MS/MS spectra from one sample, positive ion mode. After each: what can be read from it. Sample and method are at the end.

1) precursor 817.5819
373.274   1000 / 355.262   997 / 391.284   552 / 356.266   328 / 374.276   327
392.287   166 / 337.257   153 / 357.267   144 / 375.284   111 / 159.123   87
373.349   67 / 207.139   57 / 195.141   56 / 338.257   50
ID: The ion is C48H81O10+. It comes off at 5.3 min.
Annotated peaks: 207.139 C13H19O2+; 337.257 C17H37O6+; 355.262 C24H35O2+; 373.274 C24H37O3+; 373.349 C26H45O+; 391.284 C24H39O4+

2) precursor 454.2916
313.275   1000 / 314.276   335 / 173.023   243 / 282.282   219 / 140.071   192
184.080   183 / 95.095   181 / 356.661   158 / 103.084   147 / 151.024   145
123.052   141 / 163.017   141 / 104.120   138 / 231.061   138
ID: Lipid: LPE 16:0 (C21H44NO7P, [M+H]+). Branching and the place of the chain on the backbone are not determined. It comes off at 6.6 min.
Annotated peaks: 140.071 C7H10NO2+; 231.061 C6H16O7P+; 313.275 C19H37O3+

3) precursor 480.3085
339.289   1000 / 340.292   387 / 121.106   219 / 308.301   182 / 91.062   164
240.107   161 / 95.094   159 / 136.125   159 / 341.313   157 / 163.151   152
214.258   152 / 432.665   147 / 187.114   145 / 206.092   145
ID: Lipid: LPE 18:1 (C23H46NO7P, [M+H]+). The chain is known only by its carbons and double bonds. It comes off at 6.8 min.
Annotated peaks: 339.289 C21H39O3+

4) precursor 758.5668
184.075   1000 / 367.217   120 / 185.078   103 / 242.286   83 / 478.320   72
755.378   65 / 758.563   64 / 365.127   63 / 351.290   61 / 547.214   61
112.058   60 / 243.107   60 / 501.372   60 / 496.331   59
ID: [M+H]+ of PC 34:2, C42H80NO8P (rule-based lipid annotation). It comes off at 7.2 min.
Annotated peaks: 184.075 C12H10NO+; 351.290 C22H39O3+; 501.372 C28H54O5P+; 758.563 C42H81NO8P+ precursor

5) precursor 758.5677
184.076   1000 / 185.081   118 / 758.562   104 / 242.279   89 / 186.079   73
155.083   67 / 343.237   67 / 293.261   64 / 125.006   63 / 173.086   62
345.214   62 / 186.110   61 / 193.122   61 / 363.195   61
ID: Likely formula C42H80NO8P ([M+H]+, ion C42H81NO8P+). It comes off at 7.8 min.
Annotated peaks: 155.083 C5H16O3P+; 184.076 C12H10NO+; 193.122 C12H17O2+; 363.195 C24H27O3+; 758.562 C42H81NO8P+ precursor

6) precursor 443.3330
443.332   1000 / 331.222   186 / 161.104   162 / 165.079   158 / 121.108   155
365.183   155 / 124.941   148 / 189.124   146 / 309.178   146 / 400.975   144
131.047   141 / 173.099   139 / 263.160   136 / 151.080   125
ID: Unassigned. It comes off at 8.2 min.

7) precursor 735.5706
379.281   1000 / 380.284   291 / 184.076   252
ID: The ion is C42H80NaO8+. It comes off at 8.7 min.
Annotated peaks: 379.281 C21H40NaO4+

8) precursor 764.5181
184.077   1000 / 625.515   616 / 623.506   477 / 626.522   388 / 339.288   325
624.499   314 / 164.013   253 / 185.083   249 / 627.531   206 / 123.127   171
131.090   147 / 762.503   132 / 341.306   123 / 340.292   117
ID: Level 4: C43H75NO8P+. It comes off at 10.1 min.
Annotated peaks: 339.288 C21H39O3+; 341.306 C21H41O3+; 623.506 C41H67O4+; 625.515 C41H69O4+; 627.531 C41H71O4+

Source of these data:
Species: Mus musculus
Mass spectrometer: maXis
Study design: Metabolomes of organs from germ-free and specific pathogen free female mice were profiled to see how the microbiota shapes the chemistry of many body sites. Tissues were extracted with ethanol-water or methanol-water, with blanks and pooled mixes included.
Sample metadata: extract: ethanol-water (9:1); sex: female; method: extraction ethanol-water (9:1); C18 positive ESI; genotype: germ free; health: healthy
Project: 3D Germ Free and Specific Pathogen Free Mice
